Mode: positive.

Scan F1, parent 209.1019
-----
59.050 / 243 "C3H7O+ (C5H10O5 lost)";
77.060 / 152 "C3H9O2+ (C5H8O4 lost)";
87.044 / 832 "C4H7O2+ (C4H10O4 lost)";
89.060 / 343 "C4H9O2+ (C4H8O4 lost)";
103.039 / 1000 "C4H7O3+ (C4H10O3 lost)";
103.075 / 161 "C5H11O2+ (C3H6O4 lost)";
107.070 / 66 "C4H11O3+ (C4H6O3 lost)";
133.086 / 54;
163.096 / 300 "C7H15O4+ (CH2O2 lost)";
186.061 / 57
-----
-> The ion is C8H17O6+. RT 0.4 min.

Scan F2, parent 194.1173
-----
56.965 / 48;
70.065 / 42 "C4H8N+ (C7H8O2 lost)";
84.044 / 53 "C4H6NO+ (C7H10O lost)";
84.960 / 63;
87.044 / 182 "C4H7O2+ (C7H9N lost)";
89.060 / 1000;
98.060 / 83 "C5H8NO+ (C6H8O lost)";
107.070 / 67;
109.959 / 52;
133.086 / 209;
135.044 / 74 "C8H7O2+ (C3H9N lost)";
149.012 / 43;
194.117 / 246 "precursor"
-----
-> The ion is C11H16NO2+. RT 0.6 min.

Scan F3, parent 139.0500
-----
74.097 / 91;
93.045 / 99 "C5H5N2+ (CH2O2 lost)";
95.060 / 171 "C5H7N2+ (CO2 lost)";
121.040 / 825 "C6H5N2O+ (H2O lost)";
139.050 / 1000 "precursor"
-----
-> Putatively Urocanic acid (C6H6N2O2, [M+H]+): O=C(O)C=Cc1c[nH]cn1. RT 0.3 min.

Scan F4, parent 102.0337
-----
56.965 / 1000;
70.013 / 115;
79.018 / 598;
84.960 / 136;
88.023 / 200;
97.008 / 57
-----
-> Not annotated. RT 1.1 min.

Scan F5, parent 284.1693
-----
73.029 / 489 "C3H5O2+";
89.060 / 1000 "C4H9O2+ (C7H17NO5 lost)";
133.086 / 584;
151.096 / 44 "C6H15O4+ (C5H11NO3 lost)";
177.112 / 82 "C8H17O4+ (C3H9NO3 lost)";
239.149 / 493 "C10H23O6+ (CH3NO lost)";
267.143 / 54 "C11H23O7+ (NH3 lost)"
-----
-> Ion C11H26NO7+, likely [M+NH4]+ of C11H22O7; structure open. Likely class: Carboxylic acids and derivatives. RT 1.7 min.
Structure candidates for C11H22O7 [M+NH4]+, most likely first: 0.21 O=COCCOCCOCCOCCOCCO (in silico); 0.79 not listed

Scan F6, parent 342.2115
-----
87.044 / 503 "C4H7O2+";
89.060 / 516 "C4H9O2+";
103.039 / 1000 "C4H7O3+";
104.071 / 386;
114.091 / 58;
131.070 / 174 "C6H11O3+";
133.086 / 289;
147.065 / 190 "C6H11O4+ (C8H21NO4 lost)";
163.096 / 53 "C7H15O4+ (C7H17NO4 lost)";
175.097 / 129 "C8H15O4+ (C6H17NO4 lost)";
177.112 / 97 "C8H17O4+ (C6H15NO4 lost)";
191.092 / 169;
207.123 / 88 "C9H19O5+ (C5H13NO3 lost)";
251.150 / 92 "C11H23O6+ (C3H9NO2 lost)";
279.143 / 270 "C12H23O7+ (C2H9NO lost)";
297.154 / 355 "C12H25O8+ (C2H7N lost)";
314.881 / 289;
332.894 / 110
-----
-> The ion is C14H32NO8+. RT 0.9 min.

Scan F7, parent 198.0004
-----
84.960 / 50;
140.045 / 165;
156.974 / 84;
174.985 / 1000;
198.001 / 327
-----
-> No confident match or formula. RT 0.6 min.

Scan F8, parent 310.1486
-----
57.034 / 91 "C3H5O+";
71.049 / 81 "C4H7O+";
73.029 / 72 "C3H5O2+";
75.044 / 1000 "C3H7O2+";
83.049 / 91 "C5H7O+";
85.028 / 177 "C4H5O2+";
99.044 / 86 "C5H7O2+";
101.060 / 94 "C5H9O2+";
111.044 / 68 "C6H7O2+ (C6H17NO6 lost)";
128.070 / 115 "C6H10NO2+ (C6H14O6 lost)";
129.055 / 189 "C6H9O3+ (C6H15NO5 lost)";
146.081 / 514 "C6H12NO3+ (C6H12O5 lost)";
147.065 / 95 "C6H11O4+ (C6H13NO4 lost)";
164.092 / 676 "C6H14NO4+ (C6H10O4 lost)";
206.102 / 63 "C8H16NO5+ (C4H8O3 lost)";
259.052 / 62;
269.036 / 96;
310.148 / 66 "precursor"
-----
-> Best ion formula, uncertain: C12H24NO8+. RT 0.4 min.

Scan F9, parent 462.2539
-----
89.060 / 1000 "C4H9O2+";
133.086 / 625;
177.112 / 185 "C8H17O4+";
283.174 / 918 "C12H27O7+ (C6H13NO5 lost)";
388.845 / 72
-----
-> Ion C18H40NO12+, likely [M+NH4]+ of C18H36O12; structure open. Likely class: Organooxygen compounds. RT 0.9 min.
Structure candidates for C18H36O12 [M+NH4]+, most likely first: 0.20 OCCOCCOCCOCCOCCOCCOC1OC(CO)C(O)C(O)C1O (in silico); 0.80 not listed

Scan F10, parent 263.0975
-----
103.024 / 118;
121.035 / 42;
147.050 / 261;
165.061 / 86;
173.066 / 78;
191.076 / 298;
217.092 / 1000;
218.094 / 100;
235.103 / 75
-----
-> Unknown. RT 0.4 min.

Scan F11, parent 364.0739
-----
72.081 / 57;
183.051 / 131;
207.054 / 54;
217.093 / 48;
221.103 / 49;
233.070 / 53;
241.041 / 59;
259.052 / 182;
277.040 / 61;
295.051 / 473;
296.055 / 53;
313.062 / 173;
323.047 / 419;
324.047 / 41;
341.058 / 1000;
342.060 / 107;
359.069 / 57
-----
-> Not annotated. RT 0.4 min.

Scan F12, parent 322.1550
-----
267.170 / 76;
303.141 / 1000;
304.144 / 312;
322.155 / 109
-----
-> No annotation. RT 1.4 min.

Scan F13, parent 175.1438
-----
56.965 / 127;
69.070 / 254 "C5H9+ (C3H10N2O2 lost)";
74.024 / 110 "C2H4NO2+ (C6H15N lost)";
74.060 / 266 "C3H8NO+ (C5H11NO lost)";
84.960 / 151;
86.096 / 528 "C5H12N+ (C3H7NO2 lost)";
87.044 / 736 "C4H7O2+ (C4H12N2 lost)";
97.008 / 88;
102.055 / 823 "C4H8NO2+ (C4H11N lost)";
105.038 / 86;
106.992 / 163;
111.026 / 81;
112.076 / 452 "C6H10NO+ (C2H9NO lost)";
125.002 / 375;
129.102 / 1000 "C6H13N2O+ (C2H6O lost)";
130.086 / 376 "C6H12NO2+ (C2H7N lost)";
158.118 / 467 "C8H16NO2+ (NH3 lost)";
175.144 / 739 "precursor"
-----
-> The ion is C8H19N2O2+. RT 0.6 min.

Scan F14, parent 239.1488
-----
73.029 / 354 "C3H5O2+ (C7H18O4 lost)";
84.960 / 51;
89.060 / 1000 "C4H9O2+ (C6H14O4 lost)";
107.070 / 41 "C4H11O3+ (C6H12O3 lost)";
133.086 / 390;
177.112 / 46 "C8H17O4+ (C2H6O2 lost)";
195.123 / 239 "C8H19O5+ (C2H4O lost)";
223.118 / 43 "C9H19O6+ (CH4 lost)";
239.149 / 44 "precursor"
-----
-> The ion is C10H23O6+. Likely class: Organooxygen compounds. RT 1.0 min.

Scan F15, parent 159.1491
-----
57.034 / 49 "C3H5O+ (C5H14N2 lost)";
69.070 / 41 "C5H9+ (C3H10N2O lost)";
72.081 / 47 "C4H10N+ (C4H9NO lost)";
86.060 / 142 "C4H8NO+ (C4H11N lost)";
86.096 / 1000 "C5H12N+ (C3H7NO lost)";
96.042 / 50;
103.123 / 46 "C5H15N2+ (C3H4O lost)";
105.003 / 46;
113.964 / 75;
127.036 / 112;
131.019 / 215;
131.055 / 122;
142.123 / 495 "C8H16NO+ (NH3 lost)";
149.029 / 57;
149.066 / 95;
159.149 / 382 "precursor"
-----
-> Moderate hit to C3:0 Cadaverine, CCC(=O)NCCCCCN; C8H18N2O as [M+H]+. The formula is firmer than the structure. RT 0.4 min.

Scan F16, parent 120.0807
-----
91.054 / 45 "C7H7+ (CH3N lost)";
93.070 / 118 "C7H9+ (HCN lost)";
95.049 / 25;
103.054 / 301 "C8H7+ (NH3 lost)";
104.058 / 14;
120.081 / 1000 "precursor"
-----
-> The ion is C8H10N+. RT 0.5 min.

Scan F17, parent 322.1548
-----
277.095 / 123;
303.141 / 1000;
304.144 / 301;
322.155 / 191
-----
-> No confident match or formula. RT 0.9 min.

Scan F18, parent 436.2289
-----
60.045 / 186 "C2H6NO+";
74.060 / 296 "C3H8NO+";
84.044 / 254 "C4H6NO+";
86.096 / 73 "C5H12N+";
96.044 / 72 "C5H6NO+";
97.028 / 44 "C5H5O2+";
98.060 / 100 "C5H8NO+";
126.055 / 1000 "C6H8NO2+";
127.039 / 54 "C6H7O3+";
132.102 / 158 "C6H14NO2+";
138.055 / 494 "C7H8NO2+";
144.065 / 546 "C6H10NO3+";
168.066 / 136 "C8H10NO3+";
186.076 / 531 "C8H12NO4+";
187.144 / 185 "C9H19N2O2+";
204.087 / 564 "C8H14NO5+";
215.139 / 68 "C10H19N2O3+";
233.150 / 712 "C10H21N2O4+"
-----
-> Ion C18H34N3O9+, likely [M+H]+ of C18H33N3O9; structure open. Likely class: Organooxygen compounds. RT 0.6 min.
Structure candidates for C18H33N3O9 [M+H]+, most likely first: 0.10 CC(=O)NC1C(OC(C)C(N)C(=O)NC(CC(C)C)C(=O)O)OC(CO)C(O)C1O (in silico); 0.06 CCC(C)C(NC(=O)C(N)C(C)OC1OC(CO)C(O)C(O)C1NC(C)=O)C(=O)O (in silico); 0.84 not listed

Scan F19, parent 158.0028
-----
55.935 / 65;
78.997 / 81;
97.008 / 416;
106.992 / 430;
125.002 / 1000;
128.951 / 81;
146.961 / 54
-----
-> No annotation. RT 1.3 min.

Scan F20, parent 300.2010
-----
87.044 / 141 "C4H7O2+";
89.060 / 1000 "C4H9O2+ (*CCOCCO)";
133.086 / 521;
136.062 / 57;
177.112 / 147;
283.175 / 329 "C12H27O7+ (NH3 lost)"
-----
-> Hexaethylene glycol, OCCOCCOCCOCCOCCOCCO; C12H26O7, [M+NH4]+. No standard was run. Likely class: Organooxygen compounds. RT 1.0 min.
Structure candidates for C12H26O7 [M+NH4]+, most likely first: 0.93 Hexaethylene glycol, OCCOCCOCCOCCOCCOCCO; 0.07 not listed

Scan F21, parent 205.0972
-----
84.044 / 108;
118.065 / 96 "C8H8N+ (C3H5NO2 lost)";
132.081 / 50 "C9H10N+ (C2H3NO2 lost)";
144.081 / 136 "C10H10N+ (CH3NO2 lost)";
146.060 / 832 "C9H8NO+ (C2H5NO lost)";
159.092 / 89 "C10H11N2+ (CH2O2 lost)";
170.060 / 42 "C11H8NO+ (H2O + NH3 lost)";
188.071 / 1000 "C11H10NO2+ (NH3 lost)";
189.074 / 61
-----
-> C11H12N2O2, seen as [M+H]+. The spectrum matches Tryptophan, NC(Cc1c[nH]c2ccccc12)C(=O)O (MSI level 2). Ambiguous: O=C(O)CNCc1c[nH]c2ccccc12 fits too. RT 0.8 min.

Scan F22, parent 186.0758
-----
55.935 / 78;
56.965 / 228;
70.065 / 64 "C4H8N+ (C4H4O4 lost)";
84.044 / 400 "C4H6NO+ (C4H6O3 lost)";
84.960 / 450;
98.060 / 108 "C5H8NO+ (C3H4O3 lost)";
102.970 / 115;
107.085 / 66;
123.945 / 62;
124.039 / 115 "C6H6NO2+ (C2H6O2 lost)";
125.096 / 69;
126.055 / 1000 "C6H8NO2+ (C2H4O2 lost)";
140.143 / 172;
144.065 / 245 "C6H10NO3+ (C2H2O lost)";
162.991 / 65;
163.940 / 87;
168.065 / 66 "C8H10NO3+ (H2O lost)";
186.076 / 134 "precursor"
-----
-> The ion is C8H12NO4+. RT 1.2 min.
Structure candidates for C8H13NO5 [M+H-H2O]+, most likely first: 0.17 CC(=O)NC1C2OCC(O2)C(O)C1O; 0.83 not listed

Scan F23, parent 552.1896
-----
62.060 / 151 "C2H8NO+";
75.044 / 129 "C3H7O2+";
86.097 / 31 "C5H12N+";
97.028 / 29 "C5H5O2+";
104.070 / 47 "C4H10NO2+";
126.054 / 34 "C6H8NO2+";
138.055 / 220 "C7H8NO2+";
168.066 / 66 "C8H10NO3+";
186.075 / 28 "C8H12NO4+";
203.053 / 83 "C6H12NaO6+";
204.087 / 47 "C8H14NO5+";
226.069 / 47 "C8H13NNaO5+";
244.079 / 38 "C8H15NNaO6+";
388.122 / 178 "C14H23NNaO10+ (C6H12O5 lost)";
406.132 / 689 "C14H25NNaO11+ (C6H10O4 lost)";
407.130 / 44;
552.190 / 1000 "precursor"
-----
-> Ion C20H35NNaO15+, likely [M+Na]+ of C20H35NO15; structure open. Likely class: Organooxygen compounds. RT 0.3 min.
Structure candidates for C20H35NO15 [M+Na]+, most likely first: 0.06 Glycan Le-X Trisaccharide, CC(=O)NC1C(O)OC(CO)C(OC2OC(CO)C(O)C(O)C2O)C1OC1OC(C)C(O)C(O)C1O; 0.04 CC(=O)NC(C=O)C(OC1OC(CO)C(O)C(O)C1O)C(OC1OC(C)C(O)C(O)C1O)C(O)CO; 0.90 not listed

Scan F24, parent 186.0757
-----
56.965 / 192;
60.045 / 77 "C2H6NO+ (C6H6O3 lost)";
84.044 / 446 "C4H6NO+ (C4H6O3 lost)";
84.960 / 473;
86.096 / 134 "C5H12N+ (C3O4 lost)";
97.028 / 80 "C5H5O2+ (C3H7NO2 lost)";
98.060 / 109 "C5H8NO+ (C3H4O3 lost)";
102.970 / 102;
124.039 / 102 "C6H6NO2+ (C2H6O2 lost)";
126.055 / 1000 "C6H8NO2+ (C2H4O2 lost)";
126.091 / 128;
128.107 / 139;
140.143 / 141;
144.065 / 224 "C6H10NO3+ (C2H2O lost)";
145.133 / 147;
159.033 / 109;
163.940 / 94;
186.076 / 139 "precursor"
-----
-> The ion is C8H12NO4+. RT 0.7 min.
Structure candidates for C8H13NO5 [M+H-H2O]+, most likely first: 0.17 CC(=O)NC1C2OCC(O2)C(O)C1O; 0.83 not listed

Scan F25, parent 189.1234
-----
56.965 / 81;
69.070 / 54 "C5H9+ (C3H8N2O3 lost)";
72.081 / 125 "C4H10N+ (C4H7NO3 lost)";
75.055 / 217 "C2H7N2O+ (C6H10O2 lost)";
84.044 / 86 "C4H6NO+ (C4H11NO2 lost)";
84.960 / 97;
86.096 / 1000 "C5H12N+ (C3H5NO3 lost)";
87.044 / 45 "C4H7O2+ (C4H10N2O lost)";
100.076 / 80 "C5H10NO+ (C3H7NO2 lost)";
117.039 / 54;
126.044 / 180;
132.102 / 446 "C6H14NO2+ (C2H3NO lost)";
142.123 / 55;
142.159 / 67;
143.118 / 620 "C7H15N2O+ (CH2O2 lost)";
146.081 / 52 "C6H12NO3+ (C2H5N lost)";
163.028 / 45;
171.149 / 68
-----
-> Ion C8H17N2O3+, likely [M+H]+ of C8H16N2O3; structure open. Likely class: Carboxylic acids and derivatives. RT 0.5 min.
Structure candidates for C8H16N2O3 [M+H]+, most likely first: 0.14 Gly-Ile, CCC(C)C(NC(=O)CN)C(=O)O; 0.07 Gly-Leu, CC(C)CC(NC(=O)CN)C(=O)O; 0.79 not listed

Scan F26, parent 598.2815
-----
60.045 / 117 "C2H6NO+";
74.060 / 196 "C3H8NO+";
84.044 / 195 "C4H6NO+";
96.044 / 52 "C5H6NO+";
97.028 / 43 "C5H5O2+";
98.060 / 69 "C5H8NO+";
126.055 / 1000 "C6H8NO2+";
132.102 / 124 "C6H14NO2+";
138.055 / 412 "C7H8NO2+";
144.065 / 443 "C6H10NO3+";
168.066 / 189 "C8H10NO3+";
186.076 / 624 "C8H12NO4+";
187.144 / 119 "C9H19N2O2+";
204.087 / 769 "C8H14NO5+";
215.140 / 59 "C10H19N2O3+";
233.150 / 655 "C10H21N2O4+";
366.139 / 130 "C14H24NO10+"
-----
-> Ion C24H44N3O14+, likely [M+H]+ of C24H43N3O14; structure open. Likely class: Organooxygen compounds. RT 0.7 min.
Structure candidates for C24H43N3O14 [M+H]+, most likely first: 0.08 CCC(C)C(NC(=O)C(N)C(C)OC1OC(CO)C(O)C(OC2OC(CO)C(O)C(O)C2O)C1NC(C)=O)C(=O)O (in silico); 0.04 CC(=O)NC1C(OC(C)C(N)C(=O)NC(CC(C)C)C(=O)O)OC(CO)C(O)C1OC1OC(CO)C(O)C(O)C1O (in silico); 0.88 not listed

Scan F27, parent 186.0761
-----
55.935 / 81;
56.965 / 65;
84.044 / 426 "C4H6NO+ (C4H6O3 lost)";
84.960 / 457;
86.096 / 89 "C5H12N+ (C3O4 lost)";
98.060 / 131 "C5H8NO+ (C3H4O3 lost)";
102.970 / 93;
113.964 / 65;
124.039 / 114 "C6H6NO2+ (C2H6O2 lost)";
126.055 / 1000 "C6H8NO2+ (C2H4O2 lost)";
128.107 / 68;
128.951 / 69;
140.143 / 216;
144.066 / 254 "C6H10NO3+ (C2H2O lost)";
145.133 / 82;
163.940 / 83;
168.065 / 76 "C8H10NO3+ (H2O lost)";
186.076 / 134 "precursor"
-----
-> The ion is C8H12NO4+. RT 1.7 min.
Structure candidates for C8H13NO5 [M+H-H2O]+, most likely first: 0.17 CC(=O)NC1C2OCC(O2)C(O)C1O; 0.83 not listed

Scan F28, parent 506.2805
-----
89.060 / 1000 "C4H9O2+";
133.086 / 725;
177.112 / 192 "C8H17O4+";
221.139 / 46 "C10H21O5+";
327.201 / 619 "C14H31O8+ (C6H13NO5 lost)";
328.205 / 45
-----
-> Ion C20H44NO13+, likely [M+NH4]+ of C20H40O13; structure open. Likely class: Organooxygen compounds. RT 1.7 min.
Structure candidates for C20H40O13 [M+NH4]+, most likely first: 0.20 OCCOCCOCCOCCOCCOCCOCCOC1OC(CO)C(O)C(O)C1O (in silico); 0.80 not listed

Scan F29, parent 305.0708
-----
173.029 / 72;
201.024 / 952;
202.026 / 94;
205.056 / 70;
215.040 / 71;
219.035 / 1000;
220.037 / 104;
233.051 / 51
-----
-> Unknown. RT 0.4 min.

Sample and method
Source: Homo sapiens
Acquired on: Q Exactive
Study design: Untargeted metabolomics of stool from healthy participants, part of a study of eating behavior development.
Run details: extract: ethanol-water (9:1); method: C18 RP-UHPLC, Q Exactive, positive mode; material: stool; clinical group: healthy
Dataset: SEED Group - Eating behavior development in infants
